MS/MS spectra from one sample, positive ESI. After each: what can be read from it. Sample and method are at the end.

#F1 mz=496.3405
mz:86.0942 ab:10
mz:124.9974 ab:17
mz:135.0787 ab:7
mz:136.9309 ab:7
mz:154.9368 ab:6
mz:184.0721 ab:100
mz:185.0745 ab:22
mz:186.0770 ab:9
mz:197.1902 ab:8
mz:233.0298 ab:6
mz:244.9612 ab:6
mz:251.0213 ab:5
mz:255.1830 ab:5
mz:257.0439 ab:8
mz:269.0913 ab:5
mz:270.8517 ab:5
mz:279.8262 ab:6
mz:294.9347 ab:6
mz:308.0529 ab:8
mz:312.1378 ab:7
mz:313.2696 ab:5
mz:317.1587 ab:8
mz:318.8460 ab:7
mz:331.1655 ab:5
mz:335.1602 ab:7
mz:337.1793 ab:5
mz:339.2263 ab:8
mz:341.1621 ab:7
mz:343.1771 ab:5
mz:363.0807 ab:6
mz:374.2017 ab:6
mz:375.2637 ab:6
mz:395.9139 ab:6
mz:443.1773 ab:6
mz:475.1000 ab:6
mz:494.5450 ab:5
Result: The ion is C24H51NO7P+. Estimated probability 0.98. Retention 6.7 min.
Annotated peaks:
- 375.2637: C20H40O4P+
- 339.2263: C16H36O5P+
- 337.1793: C15H30O6P+
- 269.0913: C13H18O4P+
- 197.1902: C13H25O+
- 184.0721: C5H15NO4P+
- 154.9368: CO7P+

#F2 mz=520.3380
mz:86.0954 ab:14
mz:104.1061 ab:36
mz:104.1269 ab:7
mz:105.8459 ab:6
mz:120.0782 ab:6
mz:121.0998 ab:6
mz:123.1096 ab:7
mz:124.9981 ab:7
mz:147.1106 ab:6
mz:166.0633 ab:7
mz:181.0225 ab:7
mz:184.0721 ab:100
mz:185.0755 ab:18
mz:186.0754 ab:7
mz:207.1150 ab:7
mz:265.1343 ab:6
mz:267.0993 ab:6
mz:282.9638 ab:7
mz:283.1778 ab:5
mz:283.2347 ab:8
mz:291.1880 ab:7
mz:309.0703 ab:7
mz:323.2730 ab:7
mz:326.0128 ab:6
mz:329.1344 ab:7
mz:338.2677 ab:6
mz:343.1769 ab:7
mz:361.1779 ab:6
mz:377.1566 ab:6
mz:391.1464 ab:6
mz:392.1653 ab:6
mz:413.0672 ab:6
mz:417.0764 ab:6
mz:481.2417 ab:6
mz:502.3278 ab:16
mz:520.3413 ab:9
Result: Level 3: LPC 18:2 | C26H50NO7P | [M+H]+. Retention 6.6 min.
Annotated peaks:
- 520.3413: C26H51NO7P+ (precursor)
- 502.3278: C26H49NO6P+ (loss of H2O)
- 361.1779: C17H30O6P+
- 338.2677: C20H36NO3+
- 184.0721: C5H15NO4P+
- 166.0633: C5H13NO3P+
- 121.0998: C9H13+
- 104.1061: C5H14NO+
- 86.0954: C5H12N+

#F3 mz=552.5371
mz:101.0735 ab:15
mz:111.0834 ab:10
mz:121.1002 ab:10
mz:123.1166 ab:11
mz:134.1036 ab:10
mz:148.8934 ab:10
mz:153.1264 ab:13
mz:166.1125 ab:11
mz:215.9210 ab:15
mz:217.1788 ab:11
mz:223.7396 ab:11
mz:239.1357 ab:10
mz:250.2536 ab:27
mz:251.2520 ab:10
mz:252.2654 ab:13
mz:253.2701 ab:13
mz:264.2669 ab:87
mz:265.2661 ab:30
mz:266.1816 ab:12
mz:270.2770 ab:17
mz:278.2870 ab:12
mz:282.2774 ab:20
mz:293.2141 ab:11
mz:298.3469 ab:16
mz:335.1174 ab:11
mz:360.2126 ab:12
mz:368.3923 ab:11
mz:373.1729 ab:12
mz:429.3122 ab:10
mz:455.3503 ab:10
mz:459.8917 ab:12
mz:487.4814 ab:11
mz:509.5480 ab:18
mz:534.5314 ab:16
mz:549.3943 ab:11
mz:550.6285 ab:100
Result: [M+H]+ of Cer 35:1;O2, C35H69NO3 (rule-based lipid annotation). Retention 10.7 min.
Annotated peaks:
- 298.3469: C20H44N+
- 282.2774: C18H36NO+
- 270.2770: C17H36NO+
- 264.2669: C18H34N+
- 250.2536: C17H32N+
- 217.1788: C12H25O3+
- 153.1264: C10H17O+
- 123.1166: C9H15+
- 121.1002: C9H13+

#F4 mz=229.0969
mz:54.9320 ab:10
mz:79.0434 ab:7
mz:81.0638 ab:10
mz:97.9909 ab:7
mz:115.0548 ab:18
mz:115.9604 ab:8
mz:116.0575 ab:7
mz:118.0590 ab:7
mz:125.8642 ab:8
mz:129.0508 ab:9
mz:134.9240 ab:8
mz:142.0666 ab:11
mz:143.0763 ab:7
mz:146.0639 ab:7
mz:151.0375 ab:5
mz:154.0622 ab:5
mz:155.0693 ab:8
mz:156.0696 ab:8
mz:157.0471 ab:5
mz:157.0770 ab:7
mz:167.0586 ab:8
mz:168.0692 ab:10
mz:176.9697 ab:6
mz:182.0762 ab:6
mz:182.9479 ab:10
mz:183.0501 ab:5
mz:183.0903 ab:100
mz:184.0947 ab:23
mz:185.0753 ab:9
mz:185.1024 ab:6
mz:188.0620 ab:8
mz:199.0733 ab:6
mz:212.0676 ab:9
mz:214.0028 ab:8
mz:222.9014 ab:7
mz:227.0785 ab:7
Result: Likely formula C13H12N2O2 ([M+H]+, ion C13H13N2O2+). Estimated probability 0.90. Retention 3.1 min.
Annotated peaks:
- 183.0903: C12H11N2+ (loss of CH2O2)
- 168.0692: C11H8N2+•
- 157.0770: C10H9N2+ (loss of C3H4O2)
- 115.0548: C9H7+

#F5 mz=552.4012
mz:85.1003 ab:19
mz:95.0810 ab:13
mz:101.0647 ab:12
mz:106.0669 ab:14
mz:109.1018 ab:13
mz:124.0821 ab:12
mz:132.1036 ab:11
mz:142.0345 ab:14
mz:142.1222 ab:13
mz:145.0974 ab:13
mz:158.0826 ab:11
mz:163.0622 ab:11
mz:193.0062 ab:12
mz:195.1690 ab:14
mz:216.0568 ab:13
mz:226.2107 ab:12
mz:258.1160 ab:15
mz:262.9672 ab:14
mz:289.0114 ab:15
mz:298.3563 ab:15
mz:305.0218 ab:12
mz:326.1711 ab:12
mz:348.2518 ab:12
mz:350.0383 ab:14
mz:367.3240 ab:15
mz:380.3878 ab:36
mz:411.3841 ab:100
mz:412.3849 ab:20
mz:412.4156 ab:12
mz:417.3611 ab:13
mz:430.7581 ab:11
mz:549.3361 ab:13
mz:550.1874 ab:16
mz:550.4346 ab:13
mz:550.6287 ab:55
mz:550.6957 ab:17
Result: Level 3: LPE 23:0 | C28H58NO7P | [M+H]+. Retention 9.4 min.
Annotated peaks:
- 417.3611: C27H47NO2+•
- 412.4156: C26H54NO2+
- 411.3841: C26H51O3+
- 380.3878: C25H50NO+
- 367.3240: C26H41N+•
- 326.1711: C13H29NO6P+
- 163.0622: C9H9NO2+•
- 142.1222: C8H16NO+
- 109.1018: C8H13+
- 85.1003: C6H13+

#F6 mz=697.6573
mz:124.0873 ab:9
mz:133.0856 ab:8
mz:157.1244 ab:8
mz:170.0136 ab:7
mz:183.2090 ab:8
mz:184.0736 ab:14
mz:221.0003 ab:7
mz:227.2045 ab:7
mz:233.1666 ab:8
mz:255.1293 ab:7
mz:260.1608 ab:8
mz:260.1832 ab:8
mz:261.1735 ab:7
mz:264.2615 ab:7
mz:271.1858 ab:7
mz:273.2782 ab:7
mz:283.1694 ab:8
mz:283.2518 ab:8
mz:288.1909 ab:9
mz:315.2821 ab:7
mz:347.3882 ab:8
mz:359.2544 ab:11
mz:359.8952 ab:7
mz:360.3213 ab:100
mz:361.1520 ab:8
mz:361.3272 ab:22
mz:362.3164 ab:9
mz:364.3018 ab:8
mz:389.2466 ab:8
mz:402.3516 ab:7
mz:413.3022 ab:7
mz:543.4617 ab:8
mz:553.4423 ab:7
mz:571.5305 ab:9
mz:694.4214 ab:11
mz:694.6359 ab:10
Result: The ion is C44H86N2NaO2+. This ion alone may not settle the call. Estimated probability 0.92. Retention 10.1 min.
Annotated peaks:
- 360.3213: C22H43NNaO+
- 288.1909: C16H27NNaO2+
- 273.2782: C17H37O2+
- 260.1608: C14H23NNaO2+
- 183.2090: C13H27+

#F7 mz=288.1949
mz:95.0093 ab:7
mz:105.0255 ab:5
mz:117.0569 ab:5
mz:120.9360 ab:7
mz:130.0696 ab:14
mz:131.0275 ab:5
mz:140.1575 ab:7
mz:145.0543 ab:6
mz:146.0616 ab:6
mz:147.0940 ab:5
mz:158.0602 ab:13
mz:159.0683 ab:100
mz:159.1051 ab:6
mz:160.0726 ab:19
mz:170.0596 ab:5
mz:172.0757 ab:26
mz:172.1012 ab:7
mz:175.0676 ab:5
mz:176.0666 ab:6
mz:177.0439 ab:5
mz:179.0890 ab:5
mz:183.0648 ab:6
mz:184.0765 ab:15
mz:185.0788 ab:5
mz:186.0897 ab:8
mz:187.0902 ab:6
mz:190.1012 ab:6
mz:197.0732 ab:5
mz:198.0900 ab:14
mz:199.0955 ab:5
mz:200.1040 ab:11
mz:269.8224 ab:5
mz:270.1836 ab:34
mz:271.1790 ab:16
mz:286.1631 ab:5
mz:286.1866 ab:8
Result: The ion is C18H26NO2+. Likely class: Quinolines and derivatives. Estimated probability 0.93. Retention 5.3 min.
Annotated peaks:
- 270.1836: C18H24NO+ (loss of H2O)
- 186.0897: C12H12NO+
- 172.0757: C11H10NO+
- 159.0683: C10H9NO+•
- 158.0602: C10H8NO+

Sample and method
Source: Pseudomonas aeruginosa
Acquired on: maXis
Treatment: bicarbonate
Strain: PACF09
Title: Bicarbonate and Pseudomonas 3D
Accession: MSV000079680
